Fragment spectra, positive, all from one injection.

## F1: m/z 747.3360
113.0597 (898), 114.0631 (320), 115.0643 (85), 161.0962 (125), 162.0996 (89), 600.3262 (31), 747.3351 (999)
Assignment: No annotation. RT = 6.3 min

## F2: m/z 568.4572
81.0700 (123, C6H9+), 84.0809 (58, C5H10N+), 102.0913 (287, C5H12NO+), 123.1168 (314, C9H15+), 311.2940 (537, C20H39O2+), 368.3524 (999, C23H46NO2+), 394.3679 (45, C25H48NO2+), 568.4573 (548, precursor)
Assignment: The ion is C33H62NO6+. Class: Fatty Acyls. RT = 6.4 min

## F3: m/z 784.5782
89.0598 (174, C4H9O2+), 109.1012 (60, C8H13+), 113.0597 (207, C6H9O2+), 133.0860 (124, C6H13O3+), 309.2784 (999, C20H37O2+)
Assignment: Likely formula C40H78O13 ([M+NH4]+, ion C40H82NO13+). RT = 6.7 min.
Ranked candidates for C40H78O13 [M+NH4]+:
- CCCCCCCCC=CCCCCCCCC(=O)OCCOCCOCCOCCOCCOCCOCCOCCOCCOCCOCCO (in silico) 0.20
- something else 0.80

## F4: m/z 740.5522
89.0598 (148, C4H9O2+), 133.0859 (107, C6H13O3+), 309.2784 (999, C20H37O2+)
Assignment: Likely formula C38H74O12 ([M+NH4]+, ion C38H78NO12+). Class: Fatty Acyls. RT = 6.7 min.
Ranked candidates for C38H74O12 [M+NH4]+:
- CCCCCCCCC=CCCCCCCCC(=O)OCCOCCOCCOCCOCCOCCOCCOCCOCCOCCO (in silico) 0.22
- something else 0.78

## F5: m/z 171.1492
83.0856 (111, C6H11+ (loss of C3H8N2O)), 89.0711 (700, C3H9N2O+ (loss of C6H10)), 100.1121 (230, C6H14N+ (loss of C3H5NO)), 147.9694 (42), 171.1493 (999, precursor)
Assignment: Likely formula C9H18N2O ([M+H]+, ion C9H19N2O+). RT = 7.2 min.
Ranked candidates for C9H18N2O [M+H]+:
- 1-Cyclohexyl-3-ethylurea, CCNC(=O)NC1CCCCC1 0.24
- 2-amino-N-cyclohexylpropanamide, CC(N)C(=O)NC1CCCCC1 0.07
- something else 0.69

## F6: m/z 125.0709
83.0606 (48, C4H7N2+ (loss of C2H2O)), 84.0446 (277, C4H6NO+ (loss of C2H3N)), 97.0762 (25, C5H9N2+ (loss of CO)), 107.0605 (21, C6H7N2+ (loss of H2O)), 125.0711 (999, precursor)
Assignment: The ion is C6H9N2O+. RT = 7.2 min

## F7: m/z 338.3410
81.0700 (255, C6H9+), 83.0857 (399, C6H11+), 95.0856 (262, C7H11+), 97.0648 (137, C6H9O+), 97.1012 (428, C7H13+), 109.1012 (203, C8H13+), 111.1168 (211, C8H15+), 114.0914 (167, C6H12NO+), 121.1012 (205, C9H13+), 135.1169 (249, C10H15+), 149.1325 (203, C11H17+), 303.3043 (337, C22H39+ (loss of H2O + NH3)), 321.3150 (454, C22H41O+ (loss of NH3)), 338.3417 (999, precursor)
Assignment: C22H43NO, seen as [M+H]+: FA 22:1 amide. (fatty acid amide). RT = 7.3 min

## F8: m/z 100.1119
82.0653 (58), 83.0606 (18), 83.0857 (198, C6H11+ (loss of NH3)), 85.0886 (13), 88.0776 (9), 100.1121 (999, precursor)
Assignment: The ion is C6H14N+. RT = 7.3 min

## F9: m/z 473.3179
249.0674 (235, C13H14O3P+), 305.1297 (438, C17H22O3P+), 361.1929 (999, C21H30O3P+), 417.2554 (400, C25H38O3P+ (loss of C4H8)), 473.3181 (91, precursor)
Assignment: Likely formula C29H45O3P ([M+H]+, ion C29H46O3P+). Class: Benzene and substituted derivatives. RT = 7.3 min.
Ranked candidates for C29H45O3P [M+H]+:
- CC(C)(C)c1ccc(OP(C)(=O)Oc2ccc(C(C)(C)C)cc2C(C)(C)C)c(C(C)(C)C)c1 0.25
- bis(2,4-ditert-butylphenyl) methyl phosphite, COP(Oc1ccc(C(C)(C)C)cc1C(C)(C)C)Oc1ccc(C(C)(C)C)cc1C(C)(C)C 0.14
- Cc1cc(C(C)(C)C)c(OP(O)Oc2ccc(C(C)(C)C)cc2C(C)(C)C)c(C(C)(C)C)c1 0.11
- something else 0.50

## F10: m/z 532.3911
263.0829 (134, C14H16O3P+), 319.1457 (367, C18H24O3P+), 375.2086 (999, C22H32O3P+), 431.2713 (458, C26H40O3P+), 487.3338 (433, C30H48O3P+ (loss of C2H7N))
Assignment: The ion is C32H55NO3P+. Class: Benzene and substituted derivatives. RT = 7.5 min

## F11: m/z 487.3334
263.0829 (201, C14H16O3P+), 319.1456 (373, C18H24O3P+), 375.2086 (999, C22H32O3P+), 431.2711 (421, C26H40O3P+ (loss of C4H8)), 487.3338 (108, precursor)
Assignment: Likely formula C30H47O3P ([M+H]+, ion C30H48O3P+). Class: Benzene and substituted derivatives. RT = 7.5 min.
Ranked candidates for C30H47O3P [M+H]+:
- CCP(=O)(Oc1ccc(C(C)(C)C)cc1C(C)(C)C)Oc1ccc(C(C)(C)C)cc1C(C)(C)C (in silico) 0.08
- bis(2,4-ditert-butyl-6-methylphenyl) hydrogen phosphite, Cc1cc(C(C)(C)C)cc(C(C)(C)C)c1OP(O)Oc1c(C)cc(C(C)(C)C)cc1C(C)(C)C 0.06
- bis(2,4-ditert-butylphenyl) ethyl phosphite, CCOP(Oc1ccc(C(C)(C)C)cc1C(C)(C)C)Oc1ccc(C(C)(C)C)cc1C(C)(C)C 0.04
- bis(2,6-ditert-butyl-4-methylphenyl) hydrogen phosphite, Cc1cc(C(C)(C)C)c(OP(O)Oc2c(C(C)(C)C)cc(C)cc2C(C)(C)C)c(C(C)(C)C)c1 0.04
- something else 0.78

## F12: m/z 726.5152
95.0855 (283, C7H11+), 107.0855 (371, C8H11+), 109.1012 (296, C8H13+), 121.1011 (282, C9H13+), 125.0597 (330, C7H9O2+), 125.0960 (273, C8H13O+), 143.0703 (999, C7H11O3+), 177.1637 (257, C13H21+), 183.1016 (997, C10H15O3+), 195.1743 (243, C13H23O+), 319.2265 (285, C20H31O3+), 337.2370 (501, C20H33O4+), 355.2480 (565, C20H35O5+), 709.4885 (384, C40H69O10+ (loss of NH3))
Assignment: The ion is C40H72NO10+. RT = 7.5 min

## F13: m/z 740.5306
81.0700 (251, C6H9+), 95.0855 (382, C7H11+), 107.0855 (288, C8H11+), 109.1012 (267, C8H13+), 121.1011 (389, C9H13+), 125.0597 (299, C7H9O2+), 125.0960 (206, C8H13O+), 143.0703 (992, C7H11O3+), 183.1015 (999, C10H15O3+), 337.2369 (330, C20H33O4+), 351.2529 (229, C21H35O4+), 355.2480 (434, C20H35O5+), 369.2635 (323, C21H37O5+), 723.5040 (353, C41H71O10+ (loss of NH3))
Assignment: The ion is C41H74NO10+. RT = 7.7 min

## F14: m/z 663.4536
327.0780 (233), 383.1410 (383, C22H24O4P+), 439.2034 (571, C26H32O4P+), 495.2661 (999, C30H40O4P+), 551.3284 (458, C34H48O4P+), 607.3914 (282, C38H56O4P+ (loss of C4H8)), 663.4512 (71, precursor)
Assignment: [M+H]+, C42H63O4P, CC(C)(C)c1ccc(OP(=O)(Oc2ccc(C(C)(C)C)cc2C(C)(C)C)Oc2ccc(C(C)(C)C)cc2C(C)(C)C)c(C(C)(C)C)c1, Tris(2,4-di-tert-butylphenyl)phosphate [level 2]. (Organic phosphoric acids and derivatives). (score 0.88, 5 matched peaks). RT = 8.6 min

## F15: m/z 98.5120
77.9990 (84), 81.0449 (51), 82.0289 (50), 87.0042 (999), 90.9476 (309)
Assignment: Unknown. RT = 9.8 min

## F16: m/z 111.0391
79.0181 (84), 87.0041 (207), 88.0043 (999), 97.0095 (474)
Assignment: No annotation. RT = 9.8 min

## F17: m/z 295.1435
105.0336 (73, C7H5O+), 204.0804 (45, C15H10N+ from *C(C#N)=C(c1ccccc1)c1ccccc1), 232.0757 (999, C16H10NO+ from *C(=O)C(C#N)=C(c1ccccc1)c1ccccc1), 250.0862 (630, C16H12NO2+ (loss of C2H7N)), 278.1172 (318, C18H16NO2+ (loss of NH3))
Assignment: C18H15NO2, seen as [M+NH4]+. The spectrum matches Ethyl 2-cyano-3,3-diphenylacrylate, CCOC(=O)C(C#N)=C(c1ccccc1)c1ccccc1 (MSI level 2). RT = 10.0 min

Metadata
Species: Homo sapiens
MS platform: Q Exactive
Study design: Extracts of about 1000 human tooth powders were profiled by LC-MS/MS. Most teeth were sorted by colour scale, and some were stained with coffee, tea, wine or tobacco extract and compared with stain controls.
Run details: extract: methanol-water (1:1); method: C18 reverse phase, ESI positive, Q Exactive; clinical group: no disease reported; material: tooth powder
Study: phase2 1000 teeth
Accession: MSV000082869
